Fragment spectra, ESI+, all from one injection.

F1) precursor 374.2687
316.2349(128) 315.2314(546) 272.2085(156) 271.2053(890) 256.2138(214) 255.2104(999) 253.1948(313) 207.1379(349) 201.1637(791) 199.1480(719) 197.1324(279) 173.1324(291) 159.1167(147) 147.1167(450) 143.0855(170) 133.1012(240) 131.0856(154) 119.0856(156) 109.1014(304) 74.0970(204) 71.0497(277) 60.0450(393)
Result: Ion C23H36NO3+, likely [M+H]+ of C23H35NO3; structure open. Likely class: Prenol lipids. Elutes at 413 s.
Peaks: m/z 60.0450 C2H6NO+; m/z 71.0497 C4H7O+; m/z 74.0970 C4H12N+; m/z 109.1014 C8H13+; m/z 119.0856 C9H11+; m/z 143.0855 C11H11+; m/z 197.1324 C15H17+; m/z 199.1480 C15H19+; m/z 201.1637 C15H21+; m/z 207.1379 C13H19O2+; m/z 253.1948 C19H25+; m/z 255.2104 C19H27+; m/z 271.2053 C19H27O+; m/z 315.2314 C21H31O2+ loss of C2H5NO

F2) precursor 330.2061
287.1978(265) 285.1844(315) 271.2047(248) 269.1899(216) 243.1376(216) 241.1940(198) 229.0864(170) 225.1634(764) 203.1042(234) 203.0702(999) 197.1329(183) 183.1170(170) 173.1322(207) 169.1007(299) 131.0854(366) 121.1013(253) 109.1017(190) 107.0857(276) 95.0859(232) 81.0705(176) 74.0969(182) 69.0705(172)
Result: Ion formula C20H28NO3+; adduct and structure open. Elutes at 413 s.
Peaks: m/z 69.0705 C5H9+; m/z 81.0705 C6H9+; m/z 95.0859 C7H11+; m/z 107.0857 C8H11+; m/z 109.1017 C8H13+; m/z 169.1007 C13H13+; m/z 183.1170 C14H15+; m/z 197.1329 C15H17+; m/z 203.0702 C12H11O3+; m/z 225.1634 C17H21+; m/z 229.0864 C14H13O3+; m/z 243.1376 C16H19O2+ loss of C4H9NO; m/z 269.1899 C19H25O+ loss of CH3NO2; m/z 285.1844 C19H25O2+ loss of CH3NO

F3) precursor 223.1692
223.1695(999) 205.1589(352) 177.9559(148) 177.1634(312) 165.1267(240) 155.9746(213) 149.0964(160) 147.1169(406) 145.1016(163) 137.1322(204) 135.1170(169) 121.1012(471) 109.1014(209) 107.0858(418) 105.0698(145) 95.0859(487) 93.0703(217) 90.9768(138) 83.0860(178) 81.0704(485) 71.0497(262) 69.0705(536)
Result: Ion formula C14H23O2+; adduct and structure open. Elutes at 414 s.
Peaks: m/z 69.0705 C5H9+; m/z 71.0497 C4H7O+; m/z 81.0704 C6H9+; m/z 83.0860 C6H11+; m/z 93.0703 C7H9+; m/z 95.0859 C7H11+; m/z 105.0698 C8H9+; m/z 107.0858 C8H11+; m/z 109.1014 C8H13+; m/z 137.1322 C10H17+ loss of C4H6O2; m/z 149.0964 C10H13O+ loss of C4H10O; m/z 165.1267 C11H17O+ loss of C3H6O; m/z 177.1634 C13H21+ loss of CH2O2; m/z 205.1589 C14H21O+ loss of H2O; m/z 223.1695 C14H23O2+ precursor

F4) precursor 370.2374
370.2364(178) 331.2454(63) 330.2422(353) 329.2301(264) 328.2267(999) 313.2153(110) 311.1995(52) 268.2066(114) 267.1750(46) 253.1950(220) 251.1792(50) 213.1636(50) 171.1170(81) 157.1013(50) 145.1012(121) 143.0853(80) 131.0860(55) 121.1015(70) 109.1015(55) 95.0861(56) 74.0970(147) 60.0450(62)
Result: Ion formula C23H32NO3+; adduct and structure open. Elutes at 416 s.
Peaks: m/z 60.0450 C2H6NO+; m/z 74.0970 C4H12N+; m/z 95.0861 C7H11+; m/z 109.1015 C8H13+; m/z 143.0853 C11H11+; m/z 157.1013 C12H13+; m/z 171.1170 C13H15+; m/z 213.1636 C16H21+; m/z 251.1792 C19H23+; m/z 253.1950 C19H25+; m/z 267.1750 C19H23O+; m/z 268.2066 C19H26N+; m/z 328.2267 C21H30NO2+ loss of C2H2O; m/z 370.2364 C23H32NO3+ precursor

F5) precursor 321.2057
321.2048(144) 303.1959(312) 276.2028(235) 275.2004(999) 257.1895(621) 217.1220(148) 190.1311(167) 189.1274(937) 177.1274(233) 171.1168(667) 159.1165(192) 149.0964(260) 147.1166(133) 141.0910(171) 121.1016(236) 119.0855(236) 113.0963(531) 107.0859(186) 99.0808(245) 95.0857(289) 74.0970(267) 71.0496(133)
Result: Ion C19H29O4+, likely [M+H]+ of C19H28O4; structure open. Elutes at 416 s.
Peaks: m/z 71.0496 C4H7O+; m/z 95.0857 C7H11+; m/z 99.0808 C6H11O+; m/z 107.0859 C8H11+; m/z 113.0963 C7H13O+; m/z 119.0855 C9H11+; m/z 141.0910 C8H13O2+; m/z 149.0964 C10H13O+; m/z 171.1168 C13H15+; m/z 177.1274 C12H17O+; m/z 189.1274 C13H17O+; m/z 217.1220 C14H17O2+; m/z 257.1895 C18H25O+ loss of CH2O2 + H2O; m/z 275.2004 C18H27O2+ loss of CH2O2; m/z 303.1959 C19H27O3+ loss of H2O; m/z 321.2048 C19H29O4+ precursor

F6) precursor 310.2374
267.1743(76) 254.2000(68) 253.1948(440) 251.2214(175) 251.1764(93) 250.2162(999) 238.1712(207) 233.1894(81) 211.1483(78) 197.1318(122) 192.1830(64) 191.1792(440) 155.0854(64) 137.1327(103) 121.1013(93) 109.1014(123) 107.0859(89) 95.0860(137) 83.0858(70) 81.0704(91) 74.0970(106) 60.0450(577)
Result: Ion formula C18H32NO3+; adduct and structure open. Elutes at 418 s.
Peaks: m/z 60.0450 C2H6NO+; m/z 74.0970 C4H12N+; m/z 81.0704 C6H9+; m/z 83.0858 C6H11+; m/z 95.0860 C7H11+; m/z 107.0859 C8H11+; m/z 109.1014 C8H13+; m/z 137.1327 C10H17+; m/z 155.0854 C12H11+; m/z 191.1792 C14H23+; m/z 197.1318 C15H17+; m/z 211.1483 C16H19+ loss of C2H13NO3; m/z 233.1894 C16H25O+ loss of C2H7NO2; m/z 238.1712 C18H22+•; m/z 250.2162 C16H28NO+ loss of C2H4O2

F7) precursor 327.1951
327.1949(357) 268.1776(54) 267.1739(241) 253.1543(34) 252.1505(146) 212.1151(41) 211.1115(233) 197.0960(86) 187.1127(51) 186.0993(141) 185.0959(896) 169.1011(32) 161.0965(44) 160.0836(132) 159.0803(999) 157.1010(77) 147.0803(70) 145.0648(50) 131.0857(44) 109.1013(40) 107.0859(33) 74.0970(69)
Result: Ion formula C21H27O3+; adduct and structure open. Elutes at 419 s.
Peaks: m/z 145.0648 C10H9O+; m/z 147.0803 C10H11O+; m/z 157.1010 C12H13+; m/z 159.0803 C11H11O+; m/z 161.0965 C11H13O+; m/z 185.0959 C13H13O+; m/z 187.1127 C13H15O+; m/z 197.0960 C14H13O+; m/z 211.1115 C15H15O+; m/z 252.1505 C18H20O+•; m/z 267.1739 C19H23O+ loss of C2H4O2; m/z 327.1949 C21H27O3+ precursor

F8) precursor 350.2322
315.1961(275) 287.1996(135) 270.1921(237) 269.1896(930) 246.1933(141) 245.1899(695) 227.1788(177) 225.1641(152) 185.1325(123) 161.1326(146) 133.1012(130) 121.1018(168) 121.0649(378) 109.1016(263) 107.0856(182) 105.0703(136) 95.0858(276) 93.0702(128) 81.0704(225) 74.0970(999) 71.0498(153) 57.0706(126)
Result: Ion formula C20H32NO4+; adduct and structure open. Elutes at 421 s.
Peaks: m/z 57.0706 C4H9+; m/z 71.0498 C4H7O+; m/z 81.0704 C6H9+; m/z 93.0702 C7H9+; m/z 95.0858 C7H11+; m/z 105.0703 C8H9+; m/z 107.0856 C8H11+; m/z 109.1016 C8H13+; m/z 121.0649 C8H9O+; m/z 161.1326 C12H17+; m/z 185.1325 C14H17+; m/z 225.1641 C17H21+; m/z 227.1788 C17H23+; m/z 245.1899 C17H25O+; m/z 269.1896 C19H25O+ loss of CH7NO3; m/z 315.1961 C20H27O3+ loss of H2O + NH3

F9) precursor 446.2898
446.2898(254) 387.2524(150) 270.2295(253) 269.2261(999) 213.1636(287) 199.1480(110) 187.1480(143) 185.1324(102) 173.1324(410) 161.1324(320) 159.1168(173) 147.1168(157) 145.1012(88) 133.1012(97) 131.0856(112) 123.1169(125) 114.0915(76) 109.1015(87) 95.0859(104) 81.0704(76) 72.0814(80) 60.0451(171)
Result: Ion formula C26H40NO5+; adduct and structure open. Elutes at 423 s.
Peaks: m/z 60.0451 C2H6NO+; m/z 72.0814 C4H10N+; m/z 81.0704 C6H9+; m/z 95.0859 C7H11+; m/z 109.1015 C8H13+; m/z 114.0915 C6H12NO+; m/z 161.1324 C12H17+; m/z 185.1324 C14H17+; m/z 187.1480 C14H19+; m/z 199.1480 C15H19+; m/z 213.1636 C16H21+; m/z 269.2261 C20H29+; m/z 387.2524 C24H35O4+ loss of C2H5NO; m/z 446.2898 C26H40NO5+ precursor

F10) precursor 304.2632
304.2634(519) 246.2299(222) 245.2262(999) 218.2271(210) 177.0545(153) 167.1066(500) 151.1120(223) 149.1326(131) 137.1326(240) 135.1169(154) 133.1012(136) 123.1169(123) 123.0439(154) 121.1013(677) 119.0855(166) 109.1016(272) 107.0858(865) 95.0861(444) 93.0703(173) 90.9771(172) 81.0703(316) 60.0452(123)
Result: Ion formula C20H34NO+; adduct and structure open. Elutes at 423 s.
Peaks: m/z 60.0452 C2H6NO+; m/z 81.0703 C6H9+; m/z 93.0703 C7H9+; m/z 95.0861 C7H11+; m/z 107.0858 C8H11+; m/z 109.1016 C8H13+; m/z 119.0855 C9H11+; m/z 137.1326 C10H17+; m/z 149.1326 C11H17+; m/z 151.1120 C10H15O+; m/z 245.2262 C18H29+ loss of C2H5NO; m/z 304.2634 C20H34NO+ precursor

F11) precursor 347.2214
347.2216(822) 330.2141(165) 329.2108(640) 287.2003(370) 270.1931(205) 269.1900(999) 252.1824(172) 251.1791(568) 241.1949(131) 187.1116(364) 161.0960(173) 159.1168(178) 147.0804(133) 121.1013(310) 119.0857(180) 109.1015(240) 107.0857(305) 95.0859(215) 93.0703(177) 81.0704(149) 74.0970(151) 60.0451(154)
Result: Ion C21H31O4+, likely [M+H]+ of C21H30O4; structure open. Elutes at 425 s.
Peaks: m/z 81.0704 C6H9+; m/z 93.0703 C7H9+; m/z 95.0859 C7H11+; m/z 107.0857 C8H11+; m/z 109.1015 C8H13+; m/z 119.0857 C9H11+; m/z 147.0804 C10H11O+; m/z 161.0960 C11H13O+; m/z 187.1116 C13H15O+; m/z 241.1949 C18H25+; m/z 251.1791 C19H23+ loss of C2H8O4; m/z 269.1900 C19H25O+ loss of C2H6O3; m/z 287.2003 C19H27O2+ loss of C2H4O2; m/z 329.2108 C21H29O3+ loss of H2O; m/z 347.2216 C21H31O4+ precursor

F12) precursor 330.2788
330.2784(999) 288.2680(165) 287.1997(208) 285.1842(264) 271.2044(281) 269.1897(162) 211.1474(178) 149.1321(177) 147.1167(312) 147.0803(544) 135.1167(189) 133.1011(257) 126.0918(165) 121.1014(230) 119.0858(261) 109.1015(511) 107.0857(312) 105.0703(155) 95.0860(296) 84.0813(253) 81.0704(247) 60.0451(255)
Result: Ion formula C22H36NO+; adduct and structure open. Elutes at 426 s.
Peaks: m/z 60.0451 C2H6NO+; m/z 81.0704 C6H9+; m/z 84.0813 C5H10N+; m/z 95.0860 C7H11+; m/z 105.0703 C8H9+; m/z 107.0857 C8H11+; m/z 109.1015 C8H13+; m/z 119.0858 C9H11+; m/z 126.0918 C7H12NO+; m/z 147.0803 C10H11O+; m/z 149.1321 C11H17+; m/z 288.2680 C20H34N+ loss of C2H2O; m/z 330.2784 C22H36NO+ precursor

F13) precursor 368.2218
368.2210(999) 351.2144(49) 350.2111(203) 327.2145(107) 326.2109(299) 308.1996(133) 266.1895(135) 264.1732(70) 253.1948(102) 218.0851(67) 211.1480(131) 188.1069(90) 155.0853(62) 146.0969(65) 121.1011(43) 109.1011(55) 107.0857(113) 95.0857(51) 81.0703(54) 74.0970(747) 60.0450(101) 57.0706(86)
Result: Ion formula C23H30NO3+; adduct and structure open. Elutes at 430 s.
Peaks: m/z 57.0706 C4H9+; m/z 60.0450 C2H6NO+; m/z 74.0970 C4H12N+; m/z 81.0703 C6H9+; m/z 95.0857 C7H11+; m/z 107.0857 C8H11+; m/z 109.1011 C8H13+; m/z 146.0969 C10H12N+; m/z 155.0853 C12H11+; m/z 188.1069 C12H14NO+; m/z 211.1480 C16H19+; m/z 253.1948 C19H25+; m/z 266.1895 C19H24N+; m/z 326.2109 C21H28NO2+ loss of C2H2O; m/z 350.2111 C23H28NO2+ loss of H2O; m/z 368.2210 C23H30NO3+ precursor

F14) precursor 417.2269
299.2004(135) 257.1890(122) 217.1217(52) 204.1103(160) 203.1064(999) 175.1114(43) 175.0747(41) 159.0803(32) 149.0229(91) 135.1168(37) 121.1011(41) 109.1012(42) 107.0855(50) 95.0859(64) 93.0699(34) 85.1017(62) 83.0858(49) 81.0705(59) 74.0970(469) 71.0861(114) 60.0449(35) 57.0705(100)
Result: Ion C24H33O6+, likely [M+H]+ of C24H32O6; structure open. Elutes at 430 s.
Peaks: m/z 57.0705 C4H9+; m/z 71.0861 C5H11+; m/z 81.0705 C6H9+; m/z 83.0858 C6H11+; m/z 85.1017 C6H13+; m/z 95.0859 C7H11+; m/z 107.0855 C8H11+; m/z 109.1012 C8H13+; m/z 149.0229 C8H5O3+; m/z 175.0747 C11H11O2+; m/z 175.1114 C12H15O+; m/z 203.1064 C13H15O2+; m/z 217.1217 C14H17O2+; m/z 299.2004 C20H27O2+

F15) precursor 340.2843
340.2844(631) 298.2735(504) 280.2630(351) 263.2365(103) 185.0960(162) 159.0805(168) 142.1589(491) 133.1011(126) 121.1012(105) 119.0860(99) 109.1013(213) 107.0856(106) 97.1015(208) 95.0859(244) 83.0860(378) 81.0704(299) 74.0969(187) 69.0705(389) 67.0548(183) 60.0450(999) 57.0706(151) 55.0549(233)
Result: Ion formula C20H38NO3+; adduct and structure open. Elutes at 431 s.
Peaks: m/z 55.0549 C4H7+; m/z 57.0706 C4H9+; m/z 60.0450 C2H6NO+; m/z 67.0548 C5H7+; m/z 69.0705 C5H9+; m/z 74.0969 C4H12N+; m/z 81.0704 C6H9+; m/z 83.0860 C6H11+; m/z 95.0859 C7H11+; m/z 97.1015 C7H13+; m/z 107.0856 C8H11+; m/z 109.1013 C8H13+; m/z 119.0860 C9H11+; m/z 142.1589 C9H20N+; m/z 159.0805 C11H11O+; m/z 263.2365 C18H31O+ loss of C2H7NO2; m/z 280.2630 C18H34NO+ loss of C2H4O2; m/z 298.2735 C18H36NO2+ loss of C2H2O; m/z 340.2844 C20H38NO3+ precursor

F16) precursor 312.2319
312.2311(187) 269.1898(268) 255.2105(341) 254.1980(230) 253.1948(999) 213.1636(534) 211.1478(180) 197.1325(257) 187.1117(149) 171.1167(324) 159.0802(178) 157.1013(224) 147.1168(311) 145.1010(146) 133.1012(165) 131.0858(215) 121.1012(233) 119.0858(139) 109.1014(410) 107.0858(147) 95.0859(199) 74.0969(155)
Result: Ion formula C21H30NO+; adduct and structure open. Elutes at 435 s.
Peaks: m/z 74.0969 C4H12N+; m/z 95.0859 C7H11+; m/z 107.0858 C8H11+; m/z 109.1014 C8H13+; m/z 119.0858 C9H11+; m/z 157.1013 C12H13+; m/z 159.0802 C11H11O+; m/z 171.1167 C13H15+; m/z 187.1117 C13H15O+; m/z 197.1325 C15H17+; m/z 211.1478 C16H19+; m/z 213.1636 C16H21+ loss of C5H9NO; m/z 253.1948 C19H25+ loss of C2H5NO; m/z 255.2105 C19H27+ loss of C2H3NO; m/z 269.1898 C19H25O+ loss of C2H5N; m/z 312.2311 C21H30NO+ precursor

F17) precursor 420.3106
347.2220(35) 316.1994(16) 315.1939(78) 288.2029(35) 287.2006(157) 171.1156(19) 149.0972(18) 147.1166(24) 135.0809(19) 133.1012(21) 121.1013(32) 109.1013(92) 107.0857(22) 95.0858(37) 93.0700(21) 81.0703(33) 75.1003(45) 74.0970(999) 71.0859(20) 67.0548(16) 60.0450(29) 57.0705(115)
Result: Ion formula C25H42NO4+; adduct and structure open. Elutes at 435 s.
Peaks: m/z 57.0705 C4H9+; m/z 109.1013 C8H13+; m/z 287.2006 C19H27O2+

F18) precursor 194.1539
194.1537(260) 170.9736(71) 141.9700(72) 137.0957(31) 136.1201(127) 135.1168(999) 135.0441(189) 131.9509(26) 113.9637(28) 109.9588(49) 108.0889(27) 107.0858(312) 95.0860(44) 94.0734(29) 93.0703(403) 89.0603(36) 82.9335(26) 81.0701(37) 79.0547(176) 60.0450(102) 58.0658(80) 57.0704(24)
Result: Ion formula C12H20NO+; adduct and structure open. Elutes at 435 s.
Peaks: m/z 58.0658 C3H8N+; m/z 60.0450 C2H6NO+; m/z 79.0547 C6H7+; m/z 93.0703 C7H9+; m/z 95.0860 C7H11+ loss of C5H9NO; m/z 107.0858 C8H11+ loss of C4H9NO; m/z 194.1537 C12H20NO+ precursor

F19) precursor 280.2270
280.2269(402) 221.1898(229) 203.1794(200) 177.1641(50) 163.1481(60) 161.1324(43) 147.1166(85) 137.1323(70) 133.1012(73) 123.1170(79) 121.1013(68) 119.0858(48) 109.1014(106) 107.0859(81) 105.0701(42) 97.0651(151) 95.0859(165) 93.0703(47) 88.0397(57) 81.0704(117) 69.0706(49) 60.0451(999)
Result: Ion formula C17H30NO2+; adduct and structure open. Elutes at 436 s.
Peaks: m/z 60.0451 C2H6NO+; m/z 69.0706 C5H9+; m/z 81.0704 C6H9+; m/z 88.0397 C3H6NO2+; m/z 93.0703 C7H9+; m/z 95.0859 C7H11+; m/z 97.0651 C6H9O+; m/z 105.0701 C8H9+; m/z 107.0859 C8H11+; m/z 109.1014 C8H13+; m/z 119.0858 C9H11+; m/z 137.1323 C10H17+; m/z 161.1324 C12H17+; m/z 163.1481 C12H19+; m/z 177.1641 C13H21+; m/z 203.1794 C15H23+ loss of C2H7NO2; m/z 221.1898 C15H25O+ loss of C2H5NO; m/z 280.2269 C17H30NO2+ precursor

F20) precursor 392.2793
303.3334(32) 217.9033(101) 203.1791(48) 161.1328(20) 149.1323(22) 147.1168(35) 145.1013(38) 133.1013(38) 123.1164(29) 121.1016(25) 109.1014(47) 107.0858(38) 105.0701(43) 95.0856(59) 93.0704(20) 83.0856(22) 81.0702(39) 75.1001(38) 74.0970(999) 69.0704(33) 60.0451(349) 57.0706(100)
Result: Ion formula C23H38NO4+; adduct and structure open. Elutes at 436 s.
Peaks: m/z 57.0706 C4H9+; m/z 60.0451 C2H6NO+; m/z 74.0970 C4H12N+; m/z 95.0856 C7H11+; m/z 105.0701 C8H9+; m/z 109.1014 C8H13+; m/z 203.1791 C15H23+

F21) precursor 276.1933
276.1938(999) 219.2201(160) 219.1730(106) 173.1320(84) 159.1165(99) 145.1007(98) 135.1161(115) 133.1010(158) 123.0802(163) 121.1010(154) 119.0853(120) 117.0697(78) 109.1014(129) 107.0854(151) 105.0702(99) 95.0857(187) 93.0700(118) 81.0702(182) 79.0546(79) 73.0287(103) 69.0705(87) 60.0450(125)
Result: Ion formula C15H27NNaO2+; adduct and structure open. Another ion of the same compound would help confirm this. Elutes at 436 s.
Peaks: m/z 60.0450 C2H6NO+; m/z 69.0705 C5H9+; m/z 73.0287 C3H5O2+; m/z 79.0546 C6H7+; m/z 81.0702 C6H9+; m/z 93.0700 C7H9+; m/z 95.0857 C7H11+; m/z 105.0702 C8H9+; m/z 107.0854 C8H11+; m/z 109.1014 C8H13+; m/z 117.0697 C9H9+; m/z 119.0853 C9H11+; m/z 123.0802 C8H11O+; m/z 219.1730 C13H24NaO+ loss of C2H3NO; m/z 276.1938 C15H27NNaO2+ precursor

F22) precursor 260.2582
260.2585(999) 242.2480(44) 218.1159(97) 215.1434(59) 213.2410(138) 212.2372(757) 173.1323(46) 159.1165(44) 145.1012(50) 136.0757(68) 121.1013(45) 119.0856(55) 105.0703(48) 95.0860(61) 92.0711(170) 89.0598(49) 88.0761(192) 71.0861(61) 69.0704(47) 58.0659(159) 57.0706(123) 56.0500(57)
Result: Ion formula C15H34NO2+; adduct and structure open. Elutes at 438 s.
Peaks: m/z 56.0500 C3H6N+; m/z 57.0706 C4H9+; m/z 58.0659 C3H8N+; m/z 69.0704 C5H9+; m/z 71.0861 C5H11+; m/z 88.0761 C4H10NO+; m/z 92.0711 C3H10NO2+; m/z 95.0860 C7H11+; m/z 212.2372 C14H30N+ loss of CH4O2; m/z 242.2480 C15H32NO+ loss of H2O; m/z 260.2585 C15H34NO2+ precursor

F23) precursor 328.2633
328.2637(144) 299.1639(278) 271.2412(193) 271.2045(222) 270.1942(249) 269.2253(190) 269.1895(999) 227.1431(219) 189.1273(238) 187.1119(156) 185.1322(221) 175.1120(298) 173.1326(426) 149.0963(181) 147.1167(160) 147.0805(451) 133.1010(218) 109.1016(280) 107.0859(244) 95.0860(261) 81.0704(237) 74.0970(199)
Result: Ion formula C22H34NO+; adduct and structure open. Another ion of the same compound would help confirm this. Elutes at 442 s.
Peaks: m/z 74.0970 C4H12N+; m/z 81.0704 C6H9+; m/z 95.0860 C7H11+; m/z 107.0859 C8H11+; m/z 109.1016 C8H13+; m/z 147.0805 C10H11O+; m/z 149.0963 C10H13O+; m/z 175.1120 C12H15O+; m/z 185.1322 C14H17+; m/z 187.1119 C13H15O+; m/z 189.1273 C13H17O+; m/z 227.1431 C16H19O+; m/z 269.1895 C19H25O+ loss of C3H9N; m/z 271.2412 C20H31+ loss of C2H3NO; m/z 328.2637 C22H34NO+ precursor

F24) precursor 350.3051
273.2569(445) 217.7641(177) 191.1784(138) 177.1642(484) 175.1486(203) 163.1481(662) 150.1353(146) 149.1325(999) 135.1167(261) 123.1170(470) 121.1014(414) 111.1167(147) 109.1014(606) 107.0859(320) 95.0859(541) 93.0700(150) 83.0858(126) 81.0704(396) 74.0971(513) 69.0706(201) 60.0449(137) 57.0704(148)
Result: Ion formula C22H40NO2+; adduct and structure open. Likely class: Prenol lipids. Elutes at 442 s.
Peaks: m/z 57.0704 C4H9+; m/z 69.0706 C5H9+; m/z 81.0704 C6H9+; m/z 83.0858 C6H11+; m/z 93.0700 C7H9+; m/z 95.0859 C7H11+; m/z 107.0859 C8H11+; m/z 109.1014 C8H13+; m/z 111.1167 C8H15+; m/z 149.1325 C11H17+; m/z 163.1481 C12H19+; m/z 175.1486 C13H19+; m/z 177.1642 C13H21+; m/z 273.2569 C20H33+ loss of C2H7NO2

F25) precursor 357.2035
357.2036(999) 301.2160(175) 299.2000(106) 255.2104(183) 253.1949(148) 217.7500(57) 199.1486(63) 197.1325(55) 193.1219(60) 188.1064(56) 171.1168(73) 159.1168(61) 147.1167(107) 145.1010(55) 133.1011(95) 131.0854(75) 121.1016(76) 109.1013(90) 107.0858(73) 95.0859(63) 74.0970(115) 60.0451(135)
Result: Ion C20H30NaO4+, likely [M+Na]+ of C20H30O4; structure open. Elutes at 450 s.
Peaks: m/z 95.0859 C7H11+; m/z 107.0858 C8H11+; m/z 109.1013 C8H13+; m/z 171.1168 C13H15+; m/z 193.1219 C12H17O2+; m/z 197.1325 C15H17+; m/z 199.1486 C15H19+; m/z 253.1949 C19H25+; m/z 255.2104 C19H27+; m/z 299.2000 C20H27O2+ loss of H3NaO2; m/z 357.2036 C20H30NaO4+ precursor

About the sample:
Source given for the study: environmental samples
Acquired on: Q Exactive HF
Preparation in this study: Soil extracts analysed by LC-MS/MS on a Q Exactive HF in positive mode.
Material: forest soil
Setting: forest
Method: positive mode LC-MS/MS, Q Exactive HF
Title: Tuebingen Forest Soil Meta-Metabolome
Tags: Soil, Meta-Metabolome
MassIVE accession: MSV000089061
